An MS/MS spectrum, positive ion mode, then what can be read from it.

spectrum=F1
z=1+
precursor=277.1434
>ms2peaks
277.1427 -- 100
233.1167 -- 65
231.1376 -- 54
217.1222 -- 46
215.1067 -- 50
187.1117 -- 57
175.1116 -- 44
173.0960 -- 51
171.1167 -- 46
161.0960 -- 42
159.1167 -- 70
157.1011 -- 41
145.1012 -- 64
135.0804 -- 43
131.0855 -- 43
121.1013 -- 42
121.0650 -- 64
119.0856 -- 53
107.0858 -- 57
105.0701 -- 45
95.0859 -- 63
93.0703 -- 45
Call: Composition C16H21O4+; not identified further. Confidence 1.00. Retention 210 s.
Fragment ions: 93.0703 = C7H9+ (loss of C9H12O4); 95.0859 = C7H11+ (loss of C9H10O4); 105.0701 = C8H9+ (loss of C8H12O4); 107.0858 = C8H11+ (loss of C8H10O4); 119.0856 = C9H11+ (loss of C7H10O4); 121.0650 = C8H9O+ (loss of C8H12O3); 157.1011 = C12H13+ (loss of C4H8O4); 161.0960 = C11H13O+ (loss of C5H8O3); 171.1167 = C13H15+ (loss of C3H6O4); 173.0960 = C12H13O+ (loss of C4H8O3); 175.1116 = C12H15O+ (loss of C4H6O3); 187.1117 = C13H15O+ (loss of C3H6O3); 215.1067 = C14H15O2+ (loss of C2H6O2); 217.1222 = C14H17O2+ (loss of C2H4O2); 231.1376 = C15H19O2+ (loss of CH2O2); 277.1427 = precursor

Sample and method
Source given for the study: environmental samples
Instrument: Q Exactive HF
Preparation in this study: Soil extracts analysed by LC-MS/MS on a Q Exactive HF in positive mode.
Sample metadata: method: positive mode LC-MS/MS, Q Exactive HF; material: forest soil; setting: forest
Title: Tuebingen Forest Soil Meta-Metabolome
Keywords: Soil, Meta-Metabolome
Accession: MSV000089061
